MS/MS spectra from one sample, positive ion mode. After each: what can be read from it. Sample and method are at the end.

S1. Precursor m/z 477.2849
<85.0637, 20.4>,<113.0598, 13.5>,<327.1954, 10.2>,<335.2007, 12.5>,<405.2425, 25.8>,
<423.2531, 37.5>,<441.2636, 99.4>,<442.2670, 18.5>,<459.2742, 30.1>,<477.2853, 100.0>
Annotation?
The ion is C27H41O7+. Retention time: 4.2 min.
Peaks:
113.0598: C6H9O2+
327.1954: C21H27O3+
405.2425: C27H33O3+ (H8O4 lost)
423.2531: C27H35O4+ (3 H2O lost)
441.2636: C27H37O5+ (2 H2O lost)
459.2742: C27H39O6+ (H2O lost)
477.2853: C27H41O7+ precursor

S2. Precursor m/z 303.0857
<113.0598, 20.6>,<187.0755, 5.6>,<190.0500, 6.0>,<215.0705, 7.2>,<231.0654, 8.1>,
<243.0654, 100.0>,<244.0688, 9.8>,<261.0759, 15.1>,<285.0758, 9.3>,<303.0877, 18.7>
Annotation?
C16H15O6+; most likely C16H14O6 as [M+H]+. No structure assigned. Retention time: 4.2 min.
Peaks:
113.0598: C6H9O2+
187.0755: C12H11O2+
215.0705: C13H11O3+ (C3H4O3 lost)
231.0654: C13H11O4+ (C3H4O2 lost)
243.0654: C14H11O4+ (C2H4O2 lost)
261.0759: C14H13O5+ (C2H2O lost)
285.0758: C16H13O5+ (H2O lost)
303.0877: C16H15O6+ precursor

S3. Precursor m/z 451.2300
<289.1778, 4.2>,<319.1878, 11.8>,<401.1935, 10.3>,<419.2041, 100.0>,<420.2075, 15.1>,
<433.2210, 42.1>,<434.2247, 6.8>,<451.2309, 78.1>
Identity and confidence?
C22H36NaO8+; most likely C22H36O8 as [M+Na]+. No structure assigned. Retention time: 4.2 min.
Peaks:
289.1778: C16H26NaO3+
319.1878: C17H28NaO4+
419.2041: C21H32NaO7+ (CH4O lost)
433.2210: C22H34NaO7+ (H2O lost)
451.2309: C22H36NaO8+ precursor

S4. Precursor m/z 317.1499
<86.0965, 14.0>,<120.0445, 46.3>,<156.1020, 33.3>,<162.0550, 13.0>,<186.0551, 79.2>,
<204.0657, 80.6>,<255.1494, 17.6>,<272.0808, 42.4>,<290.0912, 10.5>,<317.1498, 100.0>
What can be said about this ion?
C17H21N2O4+; most likely C17H20N2O4 as [M+H]+. No structure assigned. Retention time: 4.2 min.
Peaks:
86.0965: C5H12N+
120.0445: C7H6NO+
156.1020: C8H14NO2+
162.0550: C9H8NO2+
186.0551: C11H8NO2+
204.0657: C11H10NO3+
255.1494: C16H19N2O+ (CH2O3 lost)
317.1498: C17H21N2O4+ precursor

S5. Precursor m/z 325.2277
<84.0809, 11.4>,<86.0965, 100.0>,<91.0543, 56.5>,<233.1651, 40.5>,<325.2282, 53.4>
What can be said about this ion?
[M]+ of Denatonium (C21H29N2O); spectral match. CC[N+](CC)(CC(=O)Nc1c(C)cccc1C)Cc1ccccc1. Belongs to Organic acids and derivatives / Carboxylic acids and derivatives. Retention time: 4.2 min.
Peaks:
84.0809: C5H10N+
86.0965: C5H12N+
91.0543: C7H7+ benzyl/tropylium
233.1651: C14H21N2O+ (C7H8 lost)
325.2282: C21H29N2O+ precursor

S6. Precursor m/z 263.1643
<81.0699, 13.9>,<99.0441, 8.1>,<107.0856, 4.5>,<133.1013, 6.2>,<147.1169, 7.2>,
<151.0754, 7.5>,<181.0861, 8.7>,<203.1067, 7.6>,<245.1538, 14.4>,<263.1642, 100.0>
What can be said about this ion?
C16H23O3+; most likely C16H22O3 as [M+H]+. No structure assigned. Retention time: 4.3 min.
Peaks:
81.0699: C6H9+
99.0441: C5H7O2+
107.0856: C8H11+
133.1013: C10H13+
147.1169: C11H15+
151.0754: C9H11O2+
181.0861: C10H13O3+ (C6H10 lost)
203.1067: C13H15O2+ (C3H8O lost)
245.1538: C16H21O2+ (H2O lost)
263.1642: C16H23O3+ precursor

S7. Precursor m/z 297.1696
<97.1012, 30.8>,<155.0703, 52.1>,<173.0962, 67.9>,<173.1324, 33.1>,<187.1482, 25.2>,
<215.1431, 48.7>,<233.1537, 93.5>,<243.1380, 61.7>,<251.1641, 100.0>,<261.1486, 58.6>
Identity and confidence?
The ion is C16H25O5+. Retention time: 4.3 min.
Peaks:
97.1012: C7H13+
155.0703: C8H11O3+
173.1324: C13H17+
187.1482: C14H19+
215.1431: C15H19O+ (CH6O4 lost)
233.1537: C15H21O2+ (CH2O2 + H2O lost)
243.1380: C16H19O2+ (3 H2O lost)
251.1641: C15H23O3+ (CH2O2 lost)
261.1486: C16H21O3+ (2 H2O lost)

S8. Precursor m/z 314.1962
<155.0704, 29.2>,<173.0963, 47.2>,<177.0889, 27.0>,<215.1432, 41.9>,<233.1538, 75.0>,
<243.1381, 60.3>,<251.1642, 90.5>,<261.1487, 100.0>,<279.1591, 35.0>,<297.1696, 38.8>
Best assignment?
C16H28NO5+; most likely C16H24O5 as [M+NH4]+. No structure assigned. Retention time: 4.3 min.
Peaks:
155.0704: C8H11O3+
215.1432: C15H19O+ (CH9NO4 lost)
233.1538: C15H21O2+ (CH7NO3 lost)
243.1381: C16H19O2+ (H9NO3 lost)
251.1642: C15H23O3+ (CH5NO2 lost)
261.1487: C16H21O3+ (2 H2O + NH3 lost)
279.1591: C16H23O4+ (H2O + NH3 lost)
297.1696: C16H25O5+ (NH3 lost)

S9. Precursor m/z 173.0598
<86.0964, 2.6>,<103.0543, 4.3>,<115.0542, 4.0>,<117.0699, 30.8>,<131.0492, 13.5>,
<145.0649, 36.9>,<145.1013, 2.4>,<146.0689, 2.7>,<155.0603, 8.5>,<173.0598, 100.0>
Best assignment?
The ion is C11H9O2+. Retention time: 4.3 min.
Peaks:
103.0543: C8H7+ (C3H2O2 lost)
115.0542: C9H7+ (C2H2O2 lost)
117.0699: C9H9+ (C2O2 lost)
131.0492: C9H7O+ (C2H2O lost)
145.0649: C10H9O+ (CO lost)
173.0598: C11H9O2+ precursor

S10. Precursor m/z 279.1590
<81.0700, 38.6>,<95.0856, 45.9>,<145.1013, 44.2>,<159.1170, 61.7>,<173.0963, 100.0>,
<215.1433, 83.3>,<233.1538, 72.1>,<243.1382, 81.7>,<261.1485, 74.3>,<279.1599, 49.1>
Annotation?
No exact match. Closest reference: Damsin, C=C1C(=O)OC2C1CCC(C)C1CCC(=O)C12C ([M+H]+ 249.1485), shifted by +30.0106 (+CH2O). So [M+H]+ of C16H22O4. The link is tentative. May be an in-source fragment of S8. Retention time: 4.3 min.
Peaks:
81.0700: C6H9+
95.0856: C7H11+
145.1013: C11H13+
159.1170: C12H15+
173.0963: C12H13O+
215.1433: C15H19O+ (CH2O2 + H2O lost)
233.1538: C15H21O2+ (CH2O2 lost)
243.1382: C16H19O2+ (2 H2O lost)
261.1485: C16H21O3+ (H2O lost)
279.1599: C16H23O4+ precursor

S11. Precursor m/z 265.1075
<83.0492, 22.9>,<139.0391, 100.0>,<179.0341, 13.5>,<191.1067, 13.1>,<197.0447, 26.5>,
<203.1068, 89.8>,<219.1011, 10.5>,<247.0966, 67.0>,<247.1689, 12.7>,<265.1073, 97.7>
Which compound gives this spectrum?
The ion is C14H17O5+. Retention time: 4.3 min.
Peaks:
83.0492: C5H7O+
139.0391: C7H7O3+
179.0341: C9H7O4+ (C5H10O lost)
191.1067: C12H15O2+ (C2H2O3 lost)
197.0447: C9H9O5+ (C5H8 lost)
203.1068: C13H15O2+ (CH2O3 lost)
219.1011: C13H15O3+ (CH2O2 lost)
247.0966: C14H15O4+ (H2O lost)
265.1073: C14H17O5+ precursor

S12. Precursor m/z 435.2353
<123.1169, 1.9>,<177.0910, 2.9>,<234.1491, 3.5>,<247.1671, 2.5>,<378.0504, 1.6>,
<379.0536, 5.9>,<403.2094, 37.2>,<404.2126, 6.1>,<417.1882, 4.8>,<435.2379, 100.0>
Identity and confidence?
C22H36NaO7+; most likely C22H36O7 as [M+Na]+. No structure assigned. Retention time: 4.3 min.
Peaks:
123.1169: C9H15+
177.0910: C11H13O2+
247.1671: C14H24NaO2+
403.2094: C21H32NaO6+ (CH4O lost)
435.2379: C22H36NaO7+ precursor

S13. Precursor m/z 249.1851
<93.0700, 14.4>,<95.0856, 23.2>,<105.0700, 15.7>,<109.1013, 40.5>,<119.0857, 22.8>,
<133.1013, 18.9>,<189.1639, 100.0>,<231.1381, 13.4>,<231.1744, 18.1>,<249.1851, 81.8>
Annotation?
The ion is C16H25O2+. Retention time: 4.3 min.
Peaks:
93.0700: C7H9+
95.0856: C7H11+
105.0700: C8H9+
109.1013: C8H13+
119.0857: C9H11+
133.1013: C10H13+
189.1639: C14H21+ (C2H4O2 lost)
231.1744: C16H23O+ (H2O lost)
249.1851: C16H25O2+ precursor

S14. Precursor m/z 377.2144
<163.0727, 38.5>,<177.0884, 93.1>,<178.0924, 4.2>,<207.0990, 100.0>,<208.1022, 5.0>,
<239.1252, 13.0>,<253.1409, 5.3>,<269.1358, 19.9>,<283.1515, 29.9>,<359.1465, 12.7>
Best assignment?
C14H28N6O6, [M+H]+, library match (level 2). SMILES COCN(CO)c1nc(N(COC)COC)nc(N(COC)COC)n1. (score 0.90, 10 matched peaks). Retention time: 4.3 min.
Peaks:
163.0727: C6H7N6+
177.0884: C7H9N6+
207.0990: C8H11N6O+
283.1515: C11H19N6O3+ (C3H10O3 lost)

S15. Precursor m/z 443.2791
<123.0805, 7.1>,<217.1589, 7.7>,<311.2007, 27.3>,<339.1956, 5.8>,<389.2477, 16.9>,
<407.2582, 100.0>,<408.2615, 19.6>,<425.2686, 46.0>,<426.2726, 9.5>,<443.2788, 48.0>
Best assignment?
The ion is C27H39O5+. Retention time: 4.3 min.
Peaks:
123.0805: C8H11O+
217.1589: C15H21O+
311.2007: C21H27O2+
339.1956: C22H27O3+
389.2477: C27H33O2+ (3 H2O lost)
407.2582: C27H35O3+ (2 H2O lost)
425.2686: C27H37O4+ (H2O lost)
443.2788: C27H39O5+ precursor

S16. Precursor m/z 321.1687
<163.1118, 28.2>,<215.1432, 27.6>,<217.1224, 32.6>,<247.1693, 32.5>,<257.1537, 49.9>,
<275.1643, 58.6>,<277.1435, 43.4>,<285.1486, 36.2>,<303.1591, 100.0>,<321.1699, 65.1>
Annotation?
C18H25O5+; most likely C18H24O5 as [M+H]+. No structure assigned. Retention time: 4.4 min.
Peaks:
163.1118: C11H15O+
215.1432: C15H19O+
217.1224: C14H17O2+
247.1693: C16H23O2+ (C2H2O3 lost)
257.1537: C17H21O2+ (CH2O2 + H2O lost)
275.1643: C17H23O3+ (CH2O2 lost)
277.1435: C16H21O4+ (C2H4O lost)
285.1486: C18H21O3+ (2 H2O lost)
303.1591: C18H23O4+ (H2O lost)
321.1699: C18H25O5+ precursor

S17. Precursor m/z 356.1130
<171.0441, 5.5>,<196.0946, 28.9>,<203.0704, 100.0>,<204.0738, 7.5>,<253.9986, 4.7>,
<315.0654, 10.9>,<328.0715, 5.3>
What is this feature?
The ion is C19H18NO6+. Likely class: Benzene and substituted derivatives. Retention time: 4.4 min.
Peaks:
171.0441: C11H7O2+
203.0704: C12H11O3+

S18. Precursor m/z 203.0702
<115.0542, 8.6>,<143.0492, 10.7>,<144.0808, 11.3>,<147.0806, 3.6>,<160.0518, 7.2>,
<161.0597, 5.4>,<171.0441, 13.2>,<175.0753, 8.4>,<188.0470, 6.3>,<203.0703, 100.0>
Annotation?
The ion is C12H11O3+. Co-elutes with S17, which gives this ion as a fragment: possibly formed in the source. Retention time: 4.4 min.
Peaks:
115.0542: C9H7+ (C3H4O3 lost)
143.0492: C10H7O+ (C2H4O2 lost)
147.0806: C10H11O+ (C2O2 lost)
160.0518: C10H8O2+•
161.0597: C10H9O2+ (C2H2O lost)
171.0441: C11H7O2+ (CH4O lost)
175.0753: C11H11O2+ (CO lost)
188.0470: C11H8O3+•
203.0703: C12H11O3+ precursor

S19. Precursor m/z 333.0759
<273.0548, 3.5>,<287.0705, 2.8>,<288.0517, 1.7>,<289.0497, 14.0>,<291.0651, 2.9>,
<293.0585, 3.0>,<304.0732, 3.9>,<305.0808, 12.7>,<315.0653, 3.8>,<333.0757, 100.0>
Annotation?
The ion is C20H13O5+. Retention time: 4.4 min.
Peaks:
287.0705: C19H11O3+ (CH2O2 lost)
291.0651: C18H11O4+ (C2H2O lost)
304.0732: C19H12O4+•
305.0808: C19H13O4+ (CO lost)
315.0653: C20H11O4+ (H2O lost)
333.0757: C20H13O5+ precursor

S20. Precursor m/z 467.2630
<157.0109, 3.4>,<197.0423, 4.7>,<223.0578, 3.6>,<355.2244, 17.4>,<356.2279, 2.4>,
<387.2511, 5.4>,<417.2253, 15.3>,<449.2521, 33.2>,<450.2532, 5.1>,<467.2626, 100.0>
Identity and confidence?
C23H40NaO8+; most likely C23H40O8 as [M+Na]+. No structure assigned. Retention time: 4.4 min.
Peaks:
157.0109: C4H6NaO5+
197.0423: C7H10NaO5+
223.0578: C9H12NaO5+
387.2511: C22H36NaO4+ (CH4O4 lost)
449.2521: C23H38NaO7+ (H2O lost)
467.2626: C23H40NaO8+ precursor

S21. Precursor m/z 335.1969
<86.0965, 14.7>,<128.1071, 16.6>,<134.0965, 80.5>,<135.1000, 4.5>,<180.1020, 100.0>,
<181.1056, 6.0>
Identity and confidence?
C18H27N2O4+; most likely C18H26N2O4 as [M+H]+. No structure assigned. Likely class: Carboxylic acids and derivatives. Retention time: 4.4 min.
Peaks:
86.0965: C5H12N+
128.1071: C7H14NO+
134.0965: C9H12N+
180.1020: C10H14NO2+
Chance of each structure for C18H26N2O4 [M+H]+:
Simplicilliumtide H, CCC(C)C(NC(C)=O)C(=O)N(C)C(Cc1ccccc1)C(=O)O, p=0.24
CC(=O)NC(CC(C)C)C(=O)N(C)C(Cc1ccccc1)C(=O)O (in silico), p=0.06
none of these, p=0.70

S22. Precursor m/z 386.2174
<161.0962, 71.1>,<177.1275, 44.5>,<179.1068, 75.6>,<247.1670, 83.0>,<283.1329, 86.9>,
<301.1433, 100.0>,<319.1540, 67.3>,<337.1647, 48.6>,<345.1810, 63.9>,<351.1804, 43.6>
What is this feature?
The ion is C19H32NO7+. Retention time: 4.4 min.
Peaks:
161.0962: C11H13O+
177.1275: C12H17O+
179.1068: C11H15O2+
283.1329: C18H19O3+
301.1433: C18H21O4+ (CH11NO3 lost)
319.1540: C18H23O5+ (CH9NO2 lost)
337.1647: C18H25O6+ (CH7NO lost)
351.1804: C19H27O6+ (H2O + NH3 lost)

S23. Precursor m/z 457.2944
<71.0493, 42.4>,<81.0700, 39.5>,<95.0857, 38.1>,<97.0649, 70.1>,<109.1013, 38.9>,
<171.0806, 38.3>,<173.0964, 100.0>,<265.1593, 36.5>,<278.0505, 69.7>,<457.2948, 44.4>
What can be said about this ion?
The ion is C28H41O5+. Retention time: 4.4 min.
Peaks:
71.0493: C4H7O+
81.0700: C6H9+
95.0857: C7H11+
97.0649: C6H9O+
109.1013: C8H13+
171.0806: C12H11O+
173.0964: C12H13O+
265.1593: C19H21O+
457.2948: C28H41O5+ precursor

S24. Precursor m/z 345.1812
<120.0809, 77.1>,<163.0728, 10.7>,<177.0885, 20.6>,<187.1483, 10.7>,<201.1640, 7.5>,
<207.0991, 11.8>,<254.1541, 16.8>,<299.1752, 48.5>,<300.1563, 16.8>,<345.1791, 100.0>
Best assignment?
The ion is C19H25N2O4+. Retention time: 4.4 min.
Peaks:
120.0809: C8H10N+
187.1483: C14H19+
201.1640: C15H21+
254.1541: C17H20NO+ (C2H5NO3 lost)
299.1752: C18H23N2O2+ (CH2O2 lost)
345.1791: C19H25N2O4+ precursor

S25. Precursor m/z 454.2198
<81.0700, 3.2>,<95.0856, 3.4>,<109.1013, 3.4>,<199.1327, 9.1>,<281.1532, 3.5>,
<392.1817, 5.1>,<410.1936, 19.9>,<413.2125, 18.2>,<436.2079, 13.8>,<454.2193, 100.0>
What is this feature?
C24H33NNaO6+; most likely C24H33NO6 as [M+Na]+. No structure assigned. Retention time: 4.5 min.
Peaks:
81.0700: C6H9+
95.0856: C7H11+
109.1013: C8H13+
199.1327: C11H19O3+
281.1532: C19H21O2+
410.1936: C22H29NNaO5+ (C2H4O lost)
454.2193: C24H33NNaO6+ precursor

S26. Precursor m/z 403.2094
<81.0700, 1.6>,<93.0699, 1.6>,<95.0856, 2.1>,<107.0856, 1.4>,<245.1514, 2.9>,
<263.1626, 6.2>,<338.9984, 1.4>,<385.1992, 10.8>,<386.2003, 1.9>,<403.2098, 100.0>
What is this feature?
C21H32NaO6+; most likely C21H32O6 as [M+Na]+. No structure assigned. Retention time: 4.5 min.
Peaks:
81.0700: C6H9+
93.0699: C7H9+
95.0856: C7H11+
107.0856: C8H11+
245.1514: C14H22NaO2+
263.1626: C14H24NaO3+
385.1992: C21H30NaO5+ (H2O lost)
403.2098: C21H32NaO6+ precursor

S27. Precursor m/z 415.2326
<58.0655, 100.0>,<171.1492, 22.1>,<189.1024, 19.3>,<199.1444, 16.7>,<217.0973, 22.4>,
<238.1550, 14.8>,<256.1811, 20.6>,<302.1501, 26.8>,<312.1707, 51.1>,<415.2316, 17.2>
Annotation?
Formula C22H30N4O4, ion [M+H]+. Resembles Tentoxin (CC(C)CC1NC(=O)C(C)N(C)C(=O)CNC(=O)C(=Cc2ccccc2)N(C)C1=O) but not peak for peak; possibly an isomer. Compound class: Carboxylic acids and derivatives. Retention time: 4.5 min.
Peaks:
58.0655: C3H8N+
171.1492: C9H19N2O+
189.1024: C11H13N2O+
199.1444: C10H19N2O2+
217.0973: C12H13N2O2+
238.1550: C12H20N3O2+
256.1811: C16H22N3+
302.1501: C16H20N3O3+
312.1707: C18H22N3O2+
415.2316: C22H31N4O4+ precursor

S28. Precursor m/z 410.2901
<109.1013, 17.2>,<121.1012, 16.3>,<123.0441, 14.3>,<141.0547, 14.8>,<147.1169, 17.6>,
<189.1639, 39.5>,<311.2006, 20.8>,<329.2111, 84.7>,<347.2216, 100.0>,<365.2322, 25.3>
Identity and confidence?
C23H40NO5+; most likely C23H36O5 as [M+NH4]+. No structure assigned. Likely class: Prenol lipids. Retention time: 4.5 min.
Peaks:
109.1013: C8H13+
123.0441: C7H7O2+
141.0547: C7H9O3+
147.1169: C11H15+
189.1639: C14H21+
311.2006: C21H27O2+ (C2H13NO3 lost)
329.2111: C21H29O3+ (C2H11NO2 lost)
347.2216: C21H31O4+ (C2H9NO lost)
365.2322: C21H33O5+ (C2H7N lost)

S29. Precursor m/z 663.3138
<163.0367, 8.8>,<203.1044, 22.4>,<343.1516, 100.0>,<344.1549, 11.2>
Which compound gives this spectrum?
The ion is C36H48NaO10+. Retention time: 4.5 min.
Peaks:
163.0367: C7H8NaO3+
203.1044: C11H16NaO2+
343.1516: C18H24NaO5+

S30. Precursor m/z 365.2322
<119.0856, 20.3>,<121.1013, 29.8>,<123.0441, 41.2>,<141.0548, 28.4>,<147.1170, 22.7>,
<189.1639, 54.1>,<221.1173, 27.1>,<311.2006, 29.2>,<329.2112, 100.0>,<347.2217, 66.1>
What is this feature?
The ion is C21H33O5+. Retention time: 4.6 min.
Peaks:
119.0856: C9H11+
123.0441: C7H7O2+
141.0548: C7H9O3+
147.1170: C11H15+
189.1639: C14H21+
221.1173: C13H17O3+
311.2006: C21H27O2+ (3 H2O lost)
329.2112: C21H29O3+ (2 H2O lost)
347.2217: C21H31O4+ (H2O lost)

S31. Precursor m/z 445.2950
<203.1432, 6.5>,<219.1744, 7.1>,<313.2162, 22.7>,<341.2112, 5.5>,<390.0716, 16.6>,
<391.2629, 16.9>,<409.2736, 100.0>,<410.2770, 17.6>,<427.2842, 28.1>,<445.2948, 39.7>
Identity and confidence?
The ion is C27H41O5+. Retention time: 4.6 min.
Peaks:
203.1432: C14H19O+
219.1744: C15H23O+
313.2162: C21H29O2+
341.2112: C22H29O3+
391.2629: C27H35O2+ (3 H2O lost)
409.2736: C27H37O3+ (2 H2O lost)
427.2842: C27H39O4+ (H2O lost)
445.2948: C27H41O5+ precursor

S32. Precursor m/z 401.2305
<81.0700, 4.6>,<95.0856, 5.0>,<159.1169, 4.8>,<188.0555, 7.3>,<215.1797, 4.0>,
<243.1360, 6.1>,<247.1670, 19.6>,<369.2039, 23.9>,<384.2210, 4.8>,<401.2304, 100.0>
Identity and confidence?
C22H34NaO5+; most likely C22H34O5 as [M+Na]+. No structure assigned. Retention time: 4.6 min.
Peaks:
81.0700: C6H9+
95.0856: C7H11+
159.1169: C12H15+
215.1797: C16H23+
243.1360: C14H20NaO2+
247.1670: C14H24NaO2+
369.2039: C21H30NaO4+ (CH4O lost)
401.2304: C22H34NaO5+ precursor

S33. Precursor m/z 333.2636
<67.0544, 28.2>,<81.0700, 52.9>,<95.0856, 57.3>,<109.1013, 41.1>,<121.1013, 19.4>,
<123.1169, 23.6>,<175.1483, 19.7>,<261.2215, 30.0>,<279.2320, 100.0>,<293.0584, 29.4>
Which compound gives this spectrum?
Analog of 13,14-dihydro Prostaglandin F1-alpha (CCCCCC(O)CCC1C(O)CC(O)C1CCCCCCC(=O)O); mass difference -26.0157, -C2H2. Ion C18H37O5+, neutral C18H36O5. Treat the relationship as a lead only. Retention time: 4.6 min.
Peaks:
67.0544: C5H7+
81.0700: C6H9+
95.0856: C7H11+
109.1013: C8H13+
123.1169: C9H15+
175.1483: C13H19+
261.2215: C18H29O+ (H8O4 lost)
279.2320: C18H31O2+ (3 H2O lost)

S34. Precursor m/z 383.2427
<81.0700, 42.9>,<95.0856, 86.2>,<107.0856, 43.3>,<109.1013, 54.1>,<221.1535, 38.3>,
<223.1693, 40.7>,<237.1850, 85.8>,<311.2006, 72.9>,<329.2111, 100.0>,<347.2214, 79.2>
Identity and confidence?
The ion is C21H35O6+. Retention time: 4.6 min.
Peaks:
81.0700: C6H9+
95.0856: C7H11+
107.0856: C8H11+
109.1013: C8H13+
221.1535: C14H21O2+
223.1693: C14H23O2+
237.1850: C15H25O2+
311.2006: C21H27O2+ (H8O4 lost)
329.2111: C21H29O3+ (3 H2O lost)
347.2214: C21H31O4+ (2 H2O lost)

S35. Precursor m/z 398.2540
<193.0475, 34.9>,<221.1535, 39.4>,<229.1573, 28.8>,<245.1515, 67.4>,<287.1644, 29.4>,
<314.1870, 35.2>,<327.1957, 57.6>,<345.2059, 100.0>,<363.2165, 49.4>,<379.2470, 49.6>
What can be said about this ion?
C21H36NO6+; most likely C21H32O6 as [M+NH4]+. No structure assigned. Retention time: 4.6 min.
Peaks:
221.1535: C14H21O2+
287.1644: C18H23O3+
314.1870: C20H26O3+•
327.1957: C21H27O3+ (H9NO3 lost)
345.2059: C21H29O4+ (2 H2O + NH3 lost)
363.2165: C21H31O5+ (H2O + NH3 lost)

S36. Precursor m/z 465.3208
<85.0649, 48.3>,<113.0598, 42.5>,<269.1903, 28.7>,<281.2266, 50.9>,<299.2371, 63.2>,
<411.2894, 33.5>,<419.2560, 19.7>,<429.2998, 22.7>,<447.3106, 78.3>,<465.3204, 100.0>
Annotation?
C27H45O6+; most likely C27H44O6 as [M+H]+. No structure assigned. Likely class: Steroids and steroid derivatives. Retention time: 4.6 min.
Peaks:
85.0649: C5H9O+
113.0598: C6H9O2+
299.2371: C21H31O+
411.2894: C27H39O3+ (3 H2O lost)
429.2998: C27H41O4+ (2 H2O lost)
447.3106: C27H43O5+ (H2O lost)
465.3204: C27H45O6+ precursor

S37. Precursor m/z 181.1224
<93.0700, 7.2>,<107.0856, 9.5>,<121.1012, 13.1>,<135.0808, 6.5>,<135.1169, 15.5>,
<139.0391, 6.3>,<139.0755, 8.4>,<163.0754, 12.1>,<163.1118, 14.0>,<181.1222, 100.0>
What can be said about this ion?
The ion is C11H17O2+. Retention time: 4.6 min.
Peaks:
93.0700: C7H9+ (C4H8O2 lost)
107.0856: C8H11+ (C3H6O2 lost)
135.0808: C9H11O+ (C2H6O lost)
135.1169: C10H15+ (CH2O2 lost)
139.0755: C8H11O2+ (C3H6 lost)
163.1118: C11H15O+ (H2O lost)
181.1222: C11H17O2+ precursor

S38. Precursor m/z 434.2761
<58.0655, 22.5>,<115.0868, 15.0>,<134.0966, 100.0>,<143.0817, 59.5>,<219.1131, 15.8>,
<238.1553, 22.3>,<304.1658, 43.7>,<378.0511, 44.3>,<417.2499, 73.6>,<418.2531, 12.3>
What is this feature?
C22H36N5O4+; most likely C22H32N4O4 as [M+NH4]+. No structure assigned. Retention time: 4.6 min.
Peaks:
58.0655: C3H8N+
115.0868: C5H11N2O+
134.0966: C9H12N+
143.0817: C6H11N2O2+
219.1131: C12H15N2O2+
238.1553: C12H20N3O2+
304.1658: C16H22N3O3+
417.2499: C22H33N4O4+ (NH3 lost)

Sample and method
Organism: Alternaria
Instrument: Q Exactive
This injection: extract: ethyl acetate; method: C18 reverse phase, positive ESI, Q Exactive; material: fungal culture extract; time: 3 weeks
Dataset: Chemical and Genetic Fungal Diversity
